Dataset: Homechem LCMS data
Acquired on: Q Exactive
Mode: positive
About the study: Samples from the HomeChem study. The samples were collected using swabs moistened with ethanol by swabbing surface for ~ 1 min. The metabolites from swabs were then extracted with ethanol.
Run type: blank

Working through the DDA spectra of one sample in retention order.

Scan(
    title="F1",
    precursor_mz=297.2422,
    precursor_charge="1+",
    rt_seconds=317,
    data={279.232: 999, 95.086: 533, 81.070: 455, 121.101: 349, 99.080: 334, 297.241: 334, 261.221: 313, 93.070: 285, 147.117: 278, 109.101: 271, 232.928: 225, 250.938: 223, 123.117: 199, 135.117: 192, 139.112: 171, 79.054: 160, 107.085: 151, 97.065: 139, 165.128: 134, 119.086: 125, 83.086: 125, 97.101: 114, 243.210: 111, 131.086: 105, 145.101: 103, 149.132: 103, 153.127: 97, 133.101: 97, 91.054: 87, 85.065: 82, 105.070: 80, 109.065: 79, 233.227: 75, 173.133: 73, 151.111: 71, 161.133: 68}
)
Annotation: Ion formula C18H33O3+; adduct and structure open.
Peaks:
- 297.241 = C18H33O3+ (precursor)
- 279.232 = C18H31O2+
- 261.221 = C18H29O+
- 243.210 = C18H27+
- 233.227 = C17H29+
- 165.128 = C11H17O+
- 161.133 = C12H17+
- 153.127 = C10H17O+
- 151.111 = C10H15O+
- 149.132 = C11H17+
- 147.117 = C11H15+
- 145.101 = C11H13+
- 139.112 = C9H15O+
- 135.117 = C10H15+
- 133.101 = C10H13+
- 131.086 = C10H11+
- 123.117 = C9H15+
- 121.101 = C9H13+
- 119.086 = C9H11+
- 109.101 = C8H13+
- 109.065 = C7H9O+
- 107.085 = C8H11+
- 105.070 = C8H9+
- 99.080 = C6H11O+
- 97.101 = C7H13+
- 97.065 = C6H9O+
- 95.086 = C7H11+
- 93.070 = C7H9+
- 91.054 = C7H7+
- 85.065 = C5H9O+
- 83.086 = C6H11+
- 81.070 = C6H9+
- 79.054 = C6H7+

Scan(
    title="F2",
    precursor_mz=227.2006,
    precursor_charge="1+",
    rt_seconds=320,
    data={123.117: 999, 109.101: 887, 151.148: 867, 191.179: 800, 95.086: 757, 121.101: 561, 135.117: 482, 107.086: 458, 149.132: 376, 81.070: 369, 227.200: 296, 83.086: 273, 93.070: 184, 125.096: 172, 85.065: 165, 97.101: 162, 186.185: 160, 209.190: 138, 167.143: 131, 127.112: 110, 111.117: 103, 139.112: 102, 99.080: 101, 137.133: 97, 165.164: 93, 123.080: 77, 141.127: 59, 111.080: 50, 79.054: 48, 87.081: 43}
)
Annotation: Ion formula C14H27O2+; adduct and structure open.
Peaks:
- 227.200 = C14H27O2+ (precursor)
- 209.190 = C14H25O+
- 191.179 = C14H23+
- 167.143 = C11H19O+
- 165.164 = C12H21+
- 151.148 = C11H19+
- 149.132 = C11H17+
- 141.127 = C9H17O+
- 139.112 = C9H15O+
- 137.133 = C10H17+
- 127.112 = C8H15O+
- 125.096 = C8H13O+
- 123.117 = C9H15+
- 123.080 = C8H11O+
- 121.101 = C9H13+
- 111.117 = C8H15+
- 111.080 = C7H11O+
- 109.101 = C8H13+
- 107.086 = C8H11+
- 99.080 = C6H11O+
- 97.101 = C7H13+
- 95.086 = C7H11+
- 93.070 = C7H9+
- 87.081 = C5H11O+
- 85.065 = C5H9O+
- 83.086 = C6H11+
- 81.070 = C6H9+
- 79.054 = C6H7+

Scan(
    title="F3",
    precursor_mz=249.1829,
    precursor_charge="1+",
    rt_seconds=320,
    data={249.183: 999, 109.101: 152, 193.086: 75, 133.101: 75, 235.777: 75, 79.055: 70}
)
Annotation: C14H26NaO2+; most likely C14H26O2 as [M+Na]+. No structure assigned. Another ion of the same compound would help confirm this.
Peaks:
- 249.183 = C14H26NaO2+ (precursor)
- 133.101 = C10H13+
- 109.101 = C8H13+
- 79.055 = C6H7+

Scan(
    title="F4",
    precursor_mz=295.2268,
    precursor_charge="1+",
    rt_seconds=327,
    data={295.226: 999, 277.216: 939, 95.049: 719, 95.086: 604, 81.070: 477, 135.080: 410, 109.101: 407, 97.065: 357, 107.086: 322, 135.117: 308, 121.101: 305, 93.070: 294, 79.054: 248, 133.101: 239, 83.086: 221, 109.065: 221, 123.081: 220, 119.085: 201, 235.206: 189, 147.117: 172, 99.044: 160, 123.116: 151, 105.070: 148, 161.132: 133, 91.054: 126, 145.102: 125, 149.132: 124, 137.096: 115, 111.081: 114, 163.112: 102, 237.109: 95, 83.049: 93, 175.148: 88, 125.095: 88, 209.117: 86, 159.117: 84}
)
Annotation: Ion formula C18H31O3+; adduct and structure open.
Peaks:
- 295.226 = C18H31O3+ (precursor)
- 277.216 = C18H29O2+
- 235.206 = C16H27O+
- 209.117 = C12H17O3+
- 175.148 = C13H19+
- 163.112 = C11H15O+
- 161.132 = C12H17+
- 159.117 = C12H15+
- 149.132 = C11H17+
- 147.117 = C11H15+
- 145.102 = C11H13+
- 137.096 = C9H13O+
- 135.117 = C10H15+
- 135.080 = C9H11O+
- 133.101 = C10H13+
- 125.095 = C8H13O+
- 123.116 = C9H15+
- 123.081 = C8H11O+
- 121.101 = C9H13+
- 119.085 = C9H11+
- 111.081 = C7H11O+
- 109.101 = C8H13+
- 109.065 = C7H9O+
- 107.086 = C8H11+
- 105.070 = C8H9+
- 99.044 = C5H7O2+
- 97.065 = C6H9O+
- 95.086 = C7H11+
- 95.049 = C6H7O+
- 93.070 = C7H9+
- 91.054 = C7H7+
- 83.086 = C6H11+
- 83.049 = C5H7O+
- 81.070 = C6H9+
- 79.054 = C6H7+

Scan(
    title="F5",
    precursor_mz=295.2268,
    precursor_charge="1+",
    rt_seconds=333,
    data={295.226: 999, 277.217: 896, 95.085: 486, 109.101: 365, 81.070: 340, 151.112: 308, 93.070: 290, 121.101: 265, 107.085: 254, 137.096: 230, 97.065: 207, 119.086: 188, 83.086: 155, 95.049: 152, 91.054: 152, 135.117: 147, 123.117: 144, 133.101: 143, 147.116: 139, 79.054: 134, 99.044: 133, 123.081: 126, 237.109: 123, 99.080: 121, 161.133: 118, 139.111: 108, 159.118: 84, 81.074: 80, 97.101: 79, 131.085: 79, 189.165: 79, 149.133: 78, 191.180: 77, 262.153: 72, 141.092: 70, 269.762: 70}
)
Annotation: Ion formula C18H31O3+; adduct and structure open.
Peaks:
- 295.226 = C18H31O3+ (precursor)
- 277.217 = C18H29O2+
- 191.180 = C14H23+
- 161.133 = C12H17+
- 159.118 = C12H15+
- 151.112 = C10H15O+
- 149.133 = C11H17+
- 147.116 = C11H15+
- 141.092 = C8H13O2+
- 139.111 = C9H15O+
- 137.096 = C9H13O+
- 135.117 = C10H15+
- 133.101 = C10H13+
- 131.085 = C10H11+
- 123.117 = C9H15+
- 123.081 = C8H11O+
- 121.101 = C9H13+
- 119.086 = C9H11+
- 109.101 = C8H13+
- 107.085 = C8H11+
- 99.080 = C6H11O+
- 99.044 = C5H7O2+
- 97.101 = C7H13+
- 97.065 = C6H9O+
- 95.085 = C7H11+
- 95.049 = C6H7O+
- 93.070 = C7H9+
- 91.054 = C7H7+
- 83.086 = C6H11+
- 81.070 = C6H9+
- 79.054 = C6H7+
